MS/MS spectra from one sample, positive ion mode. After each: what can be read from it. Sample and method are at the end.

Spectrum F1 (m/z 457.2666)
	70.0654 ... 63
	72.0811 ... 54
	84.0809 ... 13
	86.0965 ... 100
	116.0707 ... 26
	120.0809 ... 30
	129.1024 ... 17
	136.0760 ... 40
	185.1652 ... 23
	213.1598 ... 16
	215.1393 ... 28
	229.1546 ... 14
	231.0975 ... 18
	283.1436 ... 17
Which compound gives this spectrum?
C21H37N4O7+; most likely C21H36N4O7 as [M+H]+. No structure assigned. RT = 1.9 min.
Annotated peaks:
  231.0975 C9H15N2O5+
  229.1546 C11H21N2O3+
  215.1393 C10H19N2O3+
  213.1598 C11H21N2O2+
  185.1652 C10H21N2O+
  136.0760 C8H10NO+
  129.1024 C6H13N2O+
  120.0809 C8H10N+
  116.0707 C5H10NO2+
  86.0965 C5H12N+
  84.0809 C5H10N+
  72.0811 C4H10N+
  70.0654 C4H8N+

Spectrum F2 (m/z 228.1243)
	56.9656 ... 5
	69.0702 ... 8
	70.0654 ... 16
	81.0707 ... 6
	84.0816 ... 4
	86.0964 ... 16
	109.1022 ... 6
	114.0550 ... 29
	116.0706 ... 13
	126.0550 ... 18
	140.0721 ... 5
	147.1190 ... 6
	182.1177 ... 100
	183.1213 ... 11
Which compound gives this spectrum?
C11H18NO4+; most likely C11H17NO4 as [M+H]+. No structure assigned. Likely class: Carboxylic acids and derivatives. RT = 2.8 min.
Structure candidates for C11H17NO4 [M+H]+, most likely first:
  CCC(C)C(C(=O)O)N1C(=O)CC(C)C1=O, p=0.20
  something else, p=0.80
Annotated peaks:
  182.1177 C10H16NO2+ (CH2O2 lost)
  126.0550 C6H8NO2+ (C5H10O2 lost)
  116.0706 C5H10NO2+ (C6H8O2 lost)
  114.0550 C5H8NO2+ (C6H10O2 lost)
  109.1022 C8H13+ (C3H5NO4 lost)
  86.0964 C5H12N+ (C6H6O4 lost)
  84.0816 C5H10N+ (C6H8O4 lost)
  81.0707 C6H9+ (C5H9NO4 lost)
  70.0654 C4H8N+ (C7H10O4 lost)
  69.0702 C5H9+ (C6H9NO4 lost)

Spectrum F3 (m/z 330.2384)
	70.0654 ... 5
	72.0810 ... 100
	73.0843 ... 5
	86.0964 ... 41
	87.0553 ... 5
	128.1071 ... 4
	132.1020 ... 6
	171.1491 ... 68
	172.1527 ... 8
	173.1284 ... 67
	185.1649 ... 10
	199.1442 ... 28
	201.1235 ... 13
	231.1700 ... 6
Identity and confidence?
C16H32N3O4+; most likely C16H31N3O4 as [M+H]+. No structure assigned. RT = 2.2 min.
Structure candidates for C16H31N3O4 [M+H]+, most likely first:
  Val-Val-Ile, CCC(C)C(NC(=O)C(NC(=O)C(N)C(C)C)C(C)C)C(=O)O, p=0.30
  Val-Val-Leu, CC(C)CC(NC(=O)C(NC(=O)C(N)C(C)C)C(C)C)C(=O)O, p=0.09
  something else, p=0.61
Annotated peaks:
  231.1700 C11H23N2O3+ (C5H9NO lost)
  201.1235 C9H17N2O3+ (C7H15NO lost)
  199.1442 C10H19N2O2+ (C6H13NO2 lost)
  185.1649 C10H21N2O+ (C6H11NO3 lost)
  173.1284 C8H17N2O2+ (C8H15NO2 lost)
  171.1491 C9H19N2O+ (C7H13NO3 lost)
  132.1020 C6H14NO2+ (C10H18N2O2 lost)
  128.1071 C7H14NO+
  87.0553 C3H7N2O+
  86.0964 C5H12N+
  72.0810 C4H10N+
  70.0654 C4H8N+

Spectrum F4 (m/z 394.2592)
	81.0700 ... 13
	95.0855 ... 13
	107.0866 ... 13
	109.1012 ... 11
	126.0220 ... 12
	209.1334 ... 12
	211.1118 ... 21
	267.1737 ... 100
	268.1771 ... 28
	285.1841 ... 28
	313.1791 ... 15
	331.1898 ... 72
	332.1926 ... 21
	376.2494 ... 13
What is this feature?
The ion is C22H36NO5+. Likely class: Prenol lipids. RT = 3.5 min.
Annotated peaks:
  376.2494 C22H34NO4+ (H2O lost)
  331.1898 C20H27O4+ (C2H9NO lost)
  313.1791 C20H25O3+ (C2H11NO2 lost)
  285.1841 C19H25O2+ (C3H11NO3 lost)
  267.1737 C19H23O+ (C3H13NO4 lost)
  211.1118 C15H15O+ (C7H21NO4 lost)
  209.1334 C16H17+ (C6H19NO5 lost)
  109.1012 C8H13+
  107.0866 C8H11+
  95.0855 C7H11+
  81.0700 C6H9+

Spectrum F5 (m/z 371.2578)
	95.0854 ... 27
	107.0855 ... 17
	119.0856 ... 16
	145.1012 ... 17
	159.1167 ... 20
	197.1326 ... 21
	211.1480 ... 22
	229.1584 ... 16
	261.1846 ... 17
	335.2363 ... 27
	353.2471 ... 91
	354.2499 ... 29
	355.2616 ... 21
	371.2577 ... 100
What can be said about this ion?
The ion is C24H35O3+. Likely class: Steroids and steroid derivatives. Possibly formed in the source. RT = 3.6 min.
Annotated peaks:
  371.2577 C24H35O3+ (precursor)
  353.2471 C24H33O2+ (H2O lost)
  335.2363 C24H31O+ (2 H2O lost)
  261.1846 C17H25O2+ (C7H10O lost)
  229.1584 C16H21O+ (C8H14O2 lost)
  211.1480 C16H19+ (C8H16O3 lost)
  197.1326 C15H17+ (C9H18O3 lost)
  159.1167 C12H15+
  145.1012 C11H13+
  119.0856 C9H11+
  107.0855 C8H11+
  95.0854 C7H11+

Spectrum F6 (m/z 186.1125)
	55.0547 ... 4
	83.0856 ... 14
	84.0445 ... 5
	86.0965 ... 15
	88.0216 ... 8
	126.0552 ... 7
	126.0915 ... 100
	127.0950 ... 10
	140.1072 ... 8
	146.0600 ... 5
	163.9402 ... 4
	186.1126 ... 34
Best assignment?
C9H16NO3+; most likely C9H15NO3 as [M+H]+. No structure assigned. RT = 2.3 min.
Annotated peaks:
  186.1126 C9H16NO3+ (precursor)
  140.1072 C8H14NO+ (CH2O2 lost)
  126.0915 C7H12NO+ (C2H4O2 lost)
  126.0552 C6H8NO2+ (C3H8O lost)
  86.0965 C5H12N+ (C4H4O3 lost)
  84.0445 C4H6NO+ (C5H10O2 lost)
  83.0856 C6H11+ (C3H5NO3 lost)
  55.0547 C4H7+ (C5H9NO3 lost)

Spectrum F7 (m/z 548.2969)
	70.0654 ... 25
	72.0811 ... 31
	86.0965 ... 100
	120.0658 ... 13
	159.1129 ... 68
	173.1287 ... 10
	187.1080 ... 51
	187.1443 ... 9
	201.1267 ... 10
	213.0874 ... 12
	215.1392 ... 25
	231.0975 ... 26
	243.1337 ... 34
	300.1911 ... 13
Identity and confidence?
C23H42N5O10+; most likely C23H41N5O10 as [M+H]+. No structure assigned. RT = 1.9 min.
Structure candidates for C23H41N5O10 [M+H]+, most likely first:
  CC(C)CC(NC(=O)C(NC(=O)C(N)CO)C(C)C)C(=O)NC(CCC(=O)O)C(=O)NC(C(=O)O)C(C)O (in silico), p=0.14
  something else, p=0.86
Annotated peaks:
  300.1911 C14H26N3O4+
  243.1337 C11H19N2O4+
  231.0975 C9H15N2O5+
  215.1392 C10H19N2O3+
  213.0874 C9H13N2O4+
  201.1267 C14H17O+
  187.1443 C9H19N2O2+
  187.1080 C8H15N2O3+
  173.1287 C8H17N2O2+
  159.1129 C7H15N2O2+
  120.0658 C4H10NO3+
  86.0965 C5H12N+
  72.0811 C4H10N+
  70.0654 C4H8N+

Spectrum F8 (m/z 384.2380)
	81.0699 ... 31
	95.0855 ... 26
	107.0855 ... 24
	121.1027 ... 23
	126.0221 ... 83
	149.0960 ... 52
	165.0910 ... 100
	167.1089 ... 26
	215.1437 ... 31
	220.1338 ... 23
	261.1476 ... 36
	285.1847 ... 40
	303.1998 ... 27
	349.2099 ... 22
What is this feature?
The ion is C20H34NO6+. RT = 3.6 min.
Annotated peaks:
  285.1847 C19H25O2+ (CH9NO4 lost)
  220.1338 C13H18NO2+ (C7H16O4 lost)
  165.0910 C10H13O2+
  149.0960 C10H13O+
  107.0855 C8H11+
  95.0855 C7H11+
  81.0699 C6H9+

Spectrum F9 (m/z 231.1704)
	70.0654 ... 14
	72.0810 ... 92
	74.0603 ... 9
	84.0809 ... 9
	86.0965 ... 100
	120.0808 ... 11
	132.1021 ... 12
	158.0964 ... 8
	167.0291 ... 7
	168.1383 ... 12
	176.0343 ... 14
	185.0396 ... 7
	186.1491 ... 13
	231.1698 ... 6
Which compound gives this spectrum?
Tentative: ValylIsoleucine (C11H22N2O3, [M+H]+), CCC(C)C(NC(=O)C(N)C(C)C)C(=O)O, or a close isomer. The spectrum does not separate it from Leucylvaline (CC(C)CC(N)C(=O)NC(C(=O)O)C(C)C). RT = 2.0 min.
Annotated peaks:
  231.1698 C11H23N2O3+ (precursor)
  132.1021 C6H14NO2+ (C5H9NO lost)
  86.0965 C5H12N+ (C6H11NO3 lost)
  84.0809 C5H10N+ (C6H13NO3 lost)
  74.0603 C3H8NO+ (C8H15NO2 lost)
  72.0810 C4H10N+ (C7H13NO3 lost)
  70.0654 C4H8N+ (C7H15NO3 lost)

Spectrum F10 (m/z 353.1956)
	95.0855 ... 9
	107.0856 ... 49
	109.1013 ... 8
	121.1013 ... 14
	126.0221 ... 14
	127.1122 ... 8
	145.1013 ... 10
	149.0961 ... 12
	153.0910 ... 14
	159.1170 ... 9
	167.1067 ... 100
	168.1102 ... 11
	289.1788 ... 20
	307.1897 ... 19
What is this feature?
C19H29O6+; most likely C19H28O6 as [M+H]+. No structure assigned. RT = 3.3 min.
Annotated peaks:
  307.1897 C18H27O4+ (CH2O2 lost)
  289.1788 C18H25O3+ (CH2O2 + H2O lost)
  167.1067 C10H15O2+ (C9H14O4 lost)
  159.1170 C12H15+ (C7H14O6 lost)
  153.0910 C9H13O2+
  149.0961 C10H13O+
  145.1013 C11H13+
  127.1122 C8H15O+
  121.1013 C9H13+
  109.1013 C8H13+
  107.0856 C8H11+
  95.0855 C7H11+

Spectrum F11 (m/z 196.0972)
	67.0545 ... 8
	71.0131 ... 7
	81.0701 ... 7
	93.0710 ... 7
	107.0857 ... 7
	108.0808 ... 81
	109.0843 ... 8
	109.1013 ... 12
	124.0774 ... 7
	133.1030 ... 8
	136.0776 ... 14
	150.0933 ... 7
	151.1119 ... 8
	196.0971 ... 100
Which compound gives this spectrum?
The ion is C10H14NO3+. RT = 2.7 min.
Annotated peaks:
  196.0971 C10H14NO3+ (precursor)
  109.1013 C8H13+ (C2HNO3 lost)
  108.0808 C7H10N+ (C3H4O3 lost)
  107.0857 C8H11+ (C2H3NO3 lost)
  93.0710 C7H9+ (C3H5NO3 lost)
  81.0701 C6H9+ (C4H5NO3 lost)
  71.0131 C3H3O2+ (C7H11NO lost)
  67.0545 C5H7+ (C5H7NO3 lost)

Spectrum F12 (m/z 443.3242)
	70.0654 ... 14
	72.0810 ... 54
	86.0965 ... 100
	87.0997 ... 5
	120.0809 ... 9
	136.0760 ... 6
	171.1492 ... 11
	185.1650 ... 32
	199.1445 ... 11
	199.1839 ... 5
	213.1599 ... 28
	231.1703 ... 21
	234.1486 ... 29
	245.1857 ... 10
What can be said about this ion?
C22H43N4O5+; most likely C22H42N4O5 as [M+H]+. No structure assigned. RT = 2.7 min.
Annotated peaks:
  245.1857 C12H25N2O3+ (C10H18N2O2 lost)
  234.1486 C14H20NO2+
  231.1703 C11H23N2O3+
  213.1599 C11H21N2O2+
  199.1445 C10H19N2O2+
  185.1650 C10H21N2O+
  171.1492 C9H19N2O+
  136.0760 C8H10NO+
  120.0809 C8H10N+
  86.0965 C5H12N+
  72.0810 C4H10N+
  70.0654 C4H8N+

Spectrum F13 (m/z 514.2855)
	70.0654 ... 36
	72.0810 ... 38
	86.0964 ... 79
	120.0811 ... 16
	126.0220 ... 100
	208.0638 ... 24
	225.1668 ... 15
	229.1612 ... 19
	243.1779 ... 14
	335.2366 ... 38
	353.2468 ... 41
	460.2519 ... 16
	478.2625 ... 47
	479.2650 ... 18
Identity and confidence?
C26H44NO7S+; most likely C26H43NO7S as [M+H]+. No structure assigned. Likely class: Steroids and steroid derivatives. RT = 3.0 min.
Structure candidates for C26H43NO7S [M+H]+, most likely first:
  7-oxo-taurodeoxycholate, CC(CCC(=O)NCCS(=O)(=O)O)C1CCC2C3C(=O)CC4CC(O)CCC4(C)C3CC(O)C12C, p=0.18
  CC(CCC(=O)NCCS(=O)(=O)O)C1CCC2C3C(=O)C(O)C4CC(O)CCC4(C)C3CCC12C (in silico), p=0.04
  CC(CCC(=O)NCCS(=O)(=O)O)C1CC(O)C2=C3CCC4CC(O)CCC4(C)C3CC(O)C21C (in silico), p=0.03
  something else, p=0.75
Annotated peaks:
  478.2625 C26H40NO5S+ (2 H2O lost)
  460.2519 C26H38NO4S+ (3 H2O lost)
  353.2468 C24H33O2+ (C2H11NO5S lost)
  335.2366 C24H31O+ (C2H13NO6S lost)
  243.1779 C14H27OS+
  229.1612 C13H25OS+
  225.1668 C14H25S+
  208.0638 C7H14NO4S+
  126.0220 C2H8NO3S+
  120.0811 C8H10N+
  86.0964 C5H12N+
  72.0810 C4H10N+
  70.0654 C4H8N+

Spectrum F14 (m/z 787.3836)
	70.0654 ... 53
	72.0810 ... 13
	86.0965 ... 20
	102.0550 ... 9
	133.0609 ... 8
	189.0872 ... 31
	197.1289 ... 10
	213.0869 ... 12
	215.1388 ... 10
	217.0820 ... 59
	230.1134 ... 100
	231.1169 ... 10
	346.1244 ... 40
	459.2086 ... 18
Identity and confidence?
C33H55N8O14+; most likely C33H54N8O14 as [M+H]+. No structure assigned. RT = 2.0 min.
Structure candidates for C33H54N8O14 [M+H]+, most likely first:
  CCC(C)C(NC(=O)C(CCC(=O)O)NC(=O)C(CCC(=O)O)NC(=O)C(N)CO)C(=O)NC(C(=O)N1CCCC1C(=O)NC(CC(N)=O)C(=O)O)C(C)C (in silico), p=0.11
  something else, p=0.89
Annotated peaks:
  230.1134 C9H16N3O4+
  215.1388 C10H19N2O3+
  213.0869 C9H13N2O4+
  197.1289 C10H17N2O2+
  189.0872 C7H13N2O4+
  133.0609 C4H9N2O3+
  102.0550 C4H8NO2+
  86.0965 C5H12N+
  72.0810 C4H10N+
  70.0654 C4H8N+

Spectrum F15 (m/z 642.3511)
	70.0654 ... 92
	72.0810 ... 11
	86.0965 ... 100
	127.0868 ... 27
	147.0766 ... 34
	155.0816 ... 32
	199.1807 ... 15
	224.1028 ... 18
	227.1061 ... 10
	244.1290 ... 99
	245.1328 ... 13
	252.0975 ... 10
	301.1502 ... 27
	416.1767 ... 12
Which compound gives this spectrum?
C28H48N7O10+; most likely C28H47N7O10 as [M+H]+. No structure assigned. Likely class: Polypeptides. RT = 1.9 min.
Annotated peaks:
  416.1767 C16H26N5O8+
  252.0975 C11H14N3O4+
  244.1290 C10H18N3O4+
  227.1061 C15H15O2+
  224.1028 C10H14N3O3+
  199.1807 C11H23N2O+
  155.0816 C7H11N2O2+
  147.0766 C5H11N2O3+
  127.0868 C6H11N2O+
  86.0965 C5H12N+
  72.0810 C4H10N+
  70.0654 C4H8N+

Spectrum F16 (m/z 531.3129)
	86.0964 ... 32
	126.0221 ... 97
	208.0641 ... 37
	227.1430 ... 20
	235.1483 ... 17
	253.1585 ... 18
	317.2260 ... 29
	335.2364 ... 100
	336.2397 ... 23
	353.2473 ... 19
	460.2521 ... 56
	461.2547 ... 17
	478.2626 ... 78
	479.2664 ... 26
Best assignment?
C26H47N2O7S+; most likely C26H43NO7S as [M+NH4]+. No structure assigned. RT = 3.1 min.
Structure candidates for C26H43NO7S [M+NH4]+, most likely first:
  7-oxo-taurodeoxycholate, CC(CCC(=O)NCCS(=O)(=O)O)C1CCC2C3C(=O)CC4CC(O)CCC4(C)C3CC(O)C12C, p=0.44
  something else, p=0.56
Annotated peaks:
  478.2626 C26H40NO5S+ (2 H2O + NH3 lost)
  460.2521 C26H38NO4S+ (H9NO3 lost)
  227.1430 C16H19O+
  208.0641 C7H14NO4S+
  126.0221 C2H8NO3S+
  86.0964 C5H12N+

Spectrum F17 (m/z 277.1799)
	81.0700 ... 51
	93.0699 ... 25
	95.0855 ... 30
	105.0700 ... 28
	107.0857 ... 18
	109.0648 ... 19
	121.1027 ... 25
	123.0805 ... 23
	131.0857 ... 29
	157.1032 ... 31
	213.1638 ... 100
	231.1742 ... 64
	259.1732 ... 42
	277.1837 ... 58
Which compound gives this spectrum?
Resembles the [M+H-H2O]+ spectrum of a known compound (C=C1CCC2C(C)(C(=O)O)CCCC2(C)C1CCC(=CCO)CO, m/z 319.2268); the precursor differs by -C3H6. Ion formula C17H25O3+. Treat the relationship as a lead only. RT = 3.6 min.
Annotated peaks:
  231.1742 C16H23O+ (CH2O2 lost)
  213.1638 C16H21+ (CH2O2 + H2O lost)
  131.0857 C10H11+ (C7H14O3 lost)
  123.0805 C8H11O+ (C9H14O2 lost)
  109.0648 C7H9O+ (C10H16O2 lost)
  107.0857 C8H11+ (C9H14O3 lost)
  105.0700 C8H9+ (C9H16O3 lost)
  95.0855 C7H11+ (C10H14O3 lost)
  93.0699 C7H9+ (C10H16O3 lost)
  81.0700 C6H9+ (C11H16O3 lost)

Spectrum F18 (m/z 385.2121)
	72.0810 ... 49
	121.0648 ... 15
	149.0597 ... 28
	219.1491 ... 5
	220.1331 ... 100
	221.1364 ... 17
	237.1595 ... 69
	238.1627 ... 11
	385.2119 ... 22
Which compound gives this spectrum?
The ion is C22H29N2O4+. RT = 3.0 min.
Annotated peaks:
  385.2119 C22H29N2O4+ (precursor)
  237.1595 C13H21N2O2+ (C9H8O2 lost)
  220.1331 C13H18NO2+ (C9H11NO2 lost)
  219.1491 C13H19N2O+ (C9H10O3 lost)
  149.0597 C9H9O2+
  121.0648 C8H9O+
  72.0810 C4H10N+

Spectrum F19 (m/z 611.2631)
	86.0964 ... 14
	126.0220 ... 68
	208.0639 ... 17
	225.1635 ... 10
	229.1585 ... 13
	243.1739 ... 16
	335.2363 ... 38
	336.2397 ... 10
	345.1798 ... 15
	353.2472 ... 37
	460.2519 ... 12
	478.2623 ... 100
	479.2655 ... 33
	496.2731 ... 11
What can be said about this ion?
C26H47N2O10S2+; most likely C26H43NO10S2 as [M+NH4]+. No structure assigned. RT = 3.0 min.
Structure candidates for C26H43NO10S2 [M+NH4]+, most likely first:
  Taurocholenate sulfate, CC(C=CC(=O)NCCS(=O)(=O)O)C1CCC2C3C(O)CC4CC(OS(=O)(=O)O)CCC4(C)C3CC(O)C12C, p=0.10
  CC(CCC(=O)NCCS(=O)(=O)O)C1CCC2C3C(OS(=O)(=O)O)CC4CC(=O)CCC4(C)C3CC(O)C12C (in silico), p=0.07
  CC(CCC(=O)NCCS(=O)(=O)O)C1CCC2C3C(O)CC4CC(=O)CCC4(C)C3CC(OS(=O)(=O)O)C12C (in silico), p=0.04
  something else, p=0.79
Annotated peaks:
  478.2623 C22H40NO10+ (C4H7NS2 lost)
  460.2519 C22H38NO9+ (C4H9NOS2 lost)
  243.1739 C17H23O+
  229.1585 C16H21O+
  225.1635 C17H21+
  208.0639 C7H14NO4S+
  126.0220 C2H8NO3S+
  86.0964 C5H12N+

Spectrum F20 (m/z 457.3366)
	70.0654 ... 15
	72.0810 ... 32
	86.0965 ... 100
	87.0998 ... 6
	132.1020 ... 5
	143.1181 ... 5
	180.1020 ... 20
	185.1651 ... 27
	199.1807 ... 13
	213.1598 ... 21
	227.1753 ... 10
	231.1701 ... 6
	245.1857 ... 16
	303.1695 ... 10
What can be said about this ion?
C23H45N4O5+; most likely C23H44N4O5 as [M+H]+. No structure assigned. RT = 3.0 min.
Annotated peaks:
  245.1857 C12H25N2O3+
  231.1701 C11H23N2O3+
  227.1753 C12H23N2O2+
  213.1598 C11H21N2O2+
  199.1807 C11H23N2O+
  185.1651 C10H21N2O+
  180.1020 C10H14NO2+
  143.1181 C7H15N2O+
  132.1020 C6H14NO2+
  86.0965 C5H12N+
  72.0810 C4H10N+
  70.0654 C4H8N+

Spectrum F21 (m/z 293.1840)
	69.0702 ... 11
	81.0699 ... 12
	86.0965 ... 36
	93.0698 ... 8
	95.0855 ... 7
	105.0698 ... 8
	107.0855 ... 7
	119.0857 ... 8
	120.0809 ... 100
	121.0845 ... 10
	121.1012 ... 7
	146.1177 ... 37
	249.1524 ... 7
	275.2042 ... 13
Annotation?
C16H25N2O3+; most likely C16H24N2O3 as [M+H]+. No structure assigned. Likely class: Carboxylic acids and derivatives. RT = 2.9 min.
Structure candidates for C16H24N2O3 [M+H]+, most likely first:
  COC(=O)C(CC(C)C)NC(=O)C(N)Cc1ccccc1, p=0.20
  something else, p=0.80
Annotated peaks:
  146.1177 C7H16NO2+ (C9H9NO lost)
  121.1012 C9H13+ (C7H12N2O3 lost)
  120.0809 C8H10N+ (C8H15NO3 lost)
  119.0857 C9H11+ (C7H14N2O3 lost)
  107.0855 C8H11+ (C8H14N2O3 lost)
  105.0698 C8H9+ (C8H16N2O3 lost)
  95.0855 C7H11+ (C9H14N2O3 lost)
  93.0698 C7H9+
  86.0965 C5H12N+
  81.0699 C6H9+
  69.0702 C5H9+

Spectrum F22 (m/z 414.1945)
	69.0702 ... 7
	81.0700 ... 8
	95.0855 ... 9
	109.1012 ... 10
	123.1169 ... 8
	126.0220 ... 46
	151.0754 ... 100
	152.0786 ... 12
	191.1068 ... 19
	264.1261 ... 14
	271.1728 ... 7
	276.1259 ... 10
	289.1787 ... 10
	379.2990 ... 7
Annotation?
C20H32NO6S+; most likely C20H31NO6S as [M+H]+. No structure assigned. Likely class: Benzopyrans. RT = 3.5 min.
Structure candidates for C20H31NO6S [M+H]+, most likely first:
  Cc1c(O)cc2c(c1C)OC(C)(CCCC(C)C(=O)NCCS(=O)(=O)O)CC2 (in silico), p=0.19
  something else, p=0.81
Annotated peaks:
  289.1787 C18H25O3+ (C2H7NO3S lost)
  276.1259 C12H22NO4S+ (C8H10O2 lost)
  271.1728 C15H27O2S+ (C5H5NO4 lost)
  264.1261 C11H22NO4S+ (C9H10O2 lost)
  191.1068 C12H15O2+
  151.0754 C9H11O2+
  126.0220 C2H8NO3S+
  123.1169 C9H15+
  109.1012 C8H13+
  95.0855 C7H11+
  81.0700 C6H9+
  69.0702 C5H9+

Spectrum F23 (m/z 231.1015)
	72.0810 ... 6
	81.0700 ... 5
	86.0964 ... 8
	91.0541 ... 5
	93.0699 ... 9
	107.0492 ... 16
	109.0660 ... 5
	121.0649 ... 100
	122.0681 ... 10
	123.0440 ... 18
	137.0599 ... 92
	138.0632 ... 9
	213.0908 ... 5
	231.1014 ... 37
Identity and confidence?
Tentative: Dihydroresveratrol (C14H14O3, [M+H]+), c1cc(O)ccc1CCc1cc(O)cc(O)c1, or a close isomer. RT = 3.3 min.
Annotated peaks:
  231.1014 C14H15O3+ (precursor)
  213.0908 C14H13O2+ (H2O lost)
  137.0599 C8H9O2+ (C6H6O lost)
  121.0649 C8H9O+ (C6H6O2 lost)
  107.0492 C7H7O+ (C7H8O2 lost)

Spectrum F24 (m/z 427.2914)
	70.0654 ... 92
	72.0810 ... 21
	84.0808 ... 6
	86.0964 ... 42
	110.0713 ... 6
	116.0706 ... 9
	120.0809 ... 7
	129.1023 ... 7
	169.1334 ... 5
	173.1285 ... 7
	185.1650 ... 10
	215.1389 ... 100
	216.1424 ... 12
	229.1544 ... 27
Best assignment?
C21H39N4O5+; most likely C21H38N4O5 as [M+H]+. No structure assigned. RT = 2.1 min.
Structure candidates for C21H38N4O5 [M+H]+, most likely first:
  CC(C)CC(NC(=O)C(N)C(C)C)C(=O)N1CCCC1C(=O)NC(C(=O)O)C(C)C, p=0.15
  CCC(C)C(NC(=O)C(N)C(C)C)C(=O)N1CCCC1C(=O)NC(C(=O)O)C(C)C (in silico), p=0.07
  something else, p=0.78
Annotated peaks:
  229.1544 C11H21N2O3+ (C10H18N2O2 lost)
  215.1389 C10H19N2O3+
  185.1650 C10H21N2O+
  173.1285 C8H17N2O2+
  169.1334 C9H17N2O+
  129.1023 C6H13N2O+
  120.0809 C8H10N+
  116.0706 C5H10NO2+
  110.0713 C5H8N3+
  86.0964 C5H12N+
  84.0808 C5H10N+
  72.0810 C4H10N+
  70.0654 C4H8N+

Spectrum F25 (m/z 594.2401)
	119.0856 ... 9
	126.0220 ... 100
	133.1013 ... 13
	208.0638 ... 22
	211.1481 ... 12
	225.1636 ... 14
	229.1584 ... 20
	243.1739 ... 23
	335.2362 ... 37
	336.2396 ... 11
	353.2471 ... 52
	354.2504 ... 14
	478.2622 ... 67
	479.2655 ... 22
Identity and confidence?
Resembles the [M+H]+ spectrum of a known compound (CC(CCC(=O)NCCS(=O)(=O)O)C1CCC2C3CCC4CC(OS(=O)(=O)O)CCC4(C)C3CC(O)C12C, m/z 580.2609); the precursor differs by +O -H2. That gives C26H43NO10S2 ([M+H]+). The formula is firmer than the structure. RT = 3.0 min.
Annotated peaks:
  478.2622 C22H40NO10+ (C4H4S2 lost)
  353.2471 C24H33O2+
  335.2362 C24H31O+
  243.1739 C17H23O+
  229.1584 C16H21O+
  225.1636 C17H21+
  211.1481 C16H19+
  208.0638 C7H14NO4S+
  133.1013 C10H13+
  126.0220 C2H8NO3S+

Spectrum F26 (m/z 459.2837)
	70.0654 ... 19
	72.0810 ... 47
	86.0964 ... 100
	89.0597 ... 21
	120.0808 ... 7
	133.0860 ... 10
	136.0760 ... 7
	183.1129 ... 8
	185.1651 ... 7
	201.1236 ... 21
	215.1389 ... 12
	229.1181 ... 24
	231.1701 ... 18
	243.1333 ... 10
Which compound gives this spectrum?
C21H39N4O7+; most likely C21H38N4O7 as [M+H]+. No structure assigned. Likely class: Polypeptides. RT = 2.3 min.
Structure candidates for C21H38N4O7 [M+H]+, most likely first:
  CC(C)CC(NC(=O)C(NC(=O)C(N)CCC(=O)O)C(C)C)C(=O)NC(C(=O)O)C(C)C (in silico), p=0.16
  something else, p=0.84
Annotated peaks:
  243.1333 C11H19N2O4+
  231.1701 C11H23N2O3+
  229.1181 C10H17N2O4+
  215.1389 C10H19N2O3+
  201.1236 C9H17N2O3+
  185.1651 C10H21N2O+
  183.1129 C9H15N2O2+
  136.0760 C8H10NO+
  133.0860 C6H13O3+
  120.0808 C8H10N+
  89.0597 C4H9O2+
  86.0964 C5H12N+
  72.0810 C4H10N+
  70.0654 C4H8N+

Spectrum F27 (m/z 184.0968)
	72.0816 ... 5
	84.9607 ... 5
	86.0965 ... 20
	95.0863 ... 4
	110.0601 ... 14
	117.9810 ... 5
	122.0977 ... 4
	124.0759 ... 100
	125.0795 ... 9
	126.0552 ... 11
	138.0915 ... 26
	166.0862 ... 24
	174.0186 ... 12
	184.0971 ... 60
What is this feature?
C9H14NO3+; most likely C9H13NO3 as [M+H]+. No structure assigned. RT = 2.1 min.
Structure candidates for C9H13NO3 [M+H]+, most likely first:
  CC1(C)OC(=O)C2C(=O)NCCC21, p=0.07
  O=C(O)CC12CCCN1C(=O)CC2 (in silico), p=0.04
  something else, p=0.89
Annotated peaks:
  184.0971 C9H14NO3+ (precursor)
  166.0862 C9H12NO2+ (H2O lost)
  138.0915 C8H12NO+ (CH2O2 lost)
  126.0552 C6H8NO2+ (C3H6O lost)
  124.0759 C7H10NO+ (C2H4O2 lost)
  110.0601 C6H8NO+ (C3H6O2 lost)
  95.0863 C7H11+ (C2H3NO3 lost)
  86.0965 C5H12N+ (C4H2O3 lost)
  72.0816 C4H10N+ (C5H4O3 lost)

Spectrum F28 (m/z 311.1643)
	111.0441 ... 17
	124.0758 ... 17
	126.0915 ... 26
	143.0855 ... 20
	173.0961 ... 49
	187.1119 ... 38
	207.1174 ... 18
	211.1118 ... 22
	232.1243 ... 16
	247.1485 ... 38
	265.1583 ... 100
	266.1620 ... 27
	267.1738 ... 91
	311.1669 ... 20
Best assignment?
The ion is best explained as C20H23O3+. RT = 2.8 min.
Annotated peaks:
  311.1669 C20H23O3+ (precursor)
  267.1738 C19H23O+ (CO2 lost)
  265.1583 C19H21O+ (CH2O2 lost)
  247.1485 C19H19+ (CH2O2 + H2O lost)
  232.1243 C18H16+•
  211.1118 C15H15O+ (C5H8O2 lost)
  207.1174 C16H15+ (C4H8O3 lost)
  187.1119 C13H15O+ (C7H8O2 lost)
  173.0961 C12H13O+ (C8H10O2 lost)
  143.0855 C11H11+ (C9H12O3 lost)
  111.0441 C6H7O2+

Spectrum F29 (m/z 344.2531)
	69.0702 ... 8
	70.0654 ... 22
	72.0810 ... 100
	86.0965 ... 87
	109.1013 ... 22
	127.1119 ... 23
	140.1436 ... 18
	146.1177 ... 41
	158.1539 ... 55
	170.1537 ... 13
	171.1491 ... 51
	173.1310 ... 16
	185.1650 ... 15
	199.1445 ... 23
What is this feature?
C17H34N3O4+; most likely C17H33N3O4 as [M+H]+. No structure assigned. RT = 2.8 min.
Structure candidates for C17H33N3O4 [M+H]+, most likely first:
  CCC(C)C(NC(=O)C(NC(=O)C(N)C(C)C)C(C)C)C(=O)OC (in silico), p=0.10
  something else, p=0.90
Annotated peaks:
  199.1445 C10H19N2O2+ (C7H15NO2 lost)
  185.1650 C10H21N2O+ (C7H13NO3 lost)
  171.1491 C9H19N2O+ (C8H15NO3 lost)
  170.1537 C10H20NO+ (C7H14N2O3 lost)
  158.1539 C9H20NO+ (C8H14N2O3 lost)
  146.1177 C7H16NO2+ (C10H18N2O2 lost)
  140.1436 C9H18N+
  127.1119 C8H15O+
  109.1013 C8H13+
  86.0965 C5H12N+
  72.0810 C4H10N+
  70.0654 C4H8N+
  69.0702 C5H9+

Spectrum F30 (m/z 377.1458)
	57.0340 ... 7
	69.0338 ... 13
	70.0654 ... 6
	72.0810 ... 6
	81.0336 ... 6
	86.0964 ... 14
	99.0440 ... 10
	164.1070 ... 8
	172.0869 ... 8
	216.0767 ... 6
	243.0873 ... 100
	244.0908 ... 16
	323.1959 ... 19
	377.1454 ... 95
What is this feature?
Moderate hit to Riboflavin, Cc1cc2nc3c(=O)[nH]c(=O)nc-3n(CC(O)C(O)C(O)CO)c2cc1C; C17H20N4O6 as [M+H]+. The formula is firmer than the structure. (Organoheterocyclic compounds > Pteridines and derivatives). RT = 2.1 min.
Annotated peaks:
  377.1454 C17H21N4O6+ (precursor)
  216.0767 C11H10N3O2+ (C6H11NO4 lost)
  172.0869 C10H10N3+
  99.0440 C5H7O2+
  81.0336 C5H5O+
  69.0338 C4H5O+
  57.0340 C3H5O+

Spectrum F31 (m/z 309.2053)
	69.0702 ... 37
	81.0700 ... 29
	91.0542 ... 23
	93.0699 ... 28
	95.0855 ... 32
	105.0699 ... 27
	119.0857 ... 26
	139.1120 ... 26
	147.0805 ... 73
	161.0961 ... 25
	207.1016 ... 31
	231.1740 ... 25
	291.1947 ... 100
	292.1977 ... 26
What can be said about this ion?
The ion is C18H29O4+. RT = 3.1 min.
Annotated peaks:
  291.1947 C18H27O3+ (H2O lost)
  231.1740 C16H23O+ (C2H6O3 lost)
  207.1016 C12H15O3+ (C6H14O lost)
  161.0961 C11H13O+ (C7H16O3 lost)
  147.0805 C10H11O+ (C8H18O3 lost)
  139.1120 C9H15O+ (C9H14O3 lost)
  119.0857 C9H11+ (C9H18O4 lost)
  105.0699 C8H9+
  95.0855 C7H11+
  93.0699 C7H9+
  91.0542 C7H7+
  81.0700 C6H9+
  69.0702 C5H9+

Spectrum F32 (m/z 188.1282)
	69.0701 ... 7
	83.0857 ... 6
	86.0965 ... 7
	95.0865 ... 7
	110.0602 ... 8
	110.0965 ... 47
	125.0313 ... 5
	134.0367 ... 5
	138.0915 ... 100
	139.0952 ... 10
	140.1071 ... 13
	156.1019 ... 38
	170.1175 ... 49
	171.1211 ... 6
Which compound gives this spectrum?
C9H18NO3+; most likely C9H17NO3 as [M+H]+. No structure assigned. RT = 2.2 min.
Annotated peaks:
  170.1175 C9H16NO2+ (H2O lost)
  156.1019 C8H14NO2+ (CH4O lost)
  140.1071 C8H14NO+ (CH4O2 lost)
  138.0915 C8H12NO+ (CH6O2 lost)
  110.0965 C7H12N+ (C2H6O3 lost)
  110.0602 C6H8NO+ (C3H10O2 lost)
  95.0865 C7H11+ (C2H7NO3 lost)
  86.0965 C5H12N+ (C4H6O3 lost)
  83.0857 C6H11+ (C3H7NO3 lost)
  69.0701 C5H9+ (C4H9NO3 lost)

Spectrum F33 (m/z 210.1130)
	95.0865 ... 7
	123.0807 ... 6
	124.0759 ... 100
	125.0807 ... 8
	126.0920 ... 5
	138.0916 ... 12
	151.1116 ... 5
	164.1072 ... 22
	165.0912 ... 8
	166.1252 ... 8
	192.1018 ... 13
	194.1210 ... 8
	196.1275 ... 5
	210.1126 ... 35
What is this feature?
The ion is C11H16NO3+. RT = 2.7 min.
Annotated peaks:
  210.1126 C11H16NO3+ (precursor)
  192.1018 C11H14NO2+ (H2O lost)
  165.0912 C10H13O2+ (CH3NO lost)
  164.1072 C10H14NO+ (CH2O2 lost)
  151.1116 C10H15O+ (CHNO2 lost)
  138.0916 C8H12NO+ (C3H4O2 lost)
  126.0920 C7H12NO+ (C4H4O2 lost)
  124.0759 C7H10NO+ (C4H6O2 lost)
  123.0807 C8H11O+ (C3H5NO2 lost)
  95.0865 C7H11+ (C4H5NO3 lost)

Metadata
Organism or sample type: Mus musculus
Mass spectrometer: Q-Exactive
Preparation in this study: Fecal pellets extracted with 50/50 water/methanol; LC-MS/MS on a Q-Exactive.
Cage: 2
Time: collection 2
Medium: high-fat diet
Material: feces
Genotype: LDLR knockout
Dose: 8 weeks
Treatment: intermittent hypoxia (IHH)
Latitude and longitude as deposited: 32.84 N, 117.26 W
Extract: 50/50 water/methanol
Setting: In chamber
Title: Mouse Fecal Metabolites
Keywords: Mouse, Fecal, Feces
Accession: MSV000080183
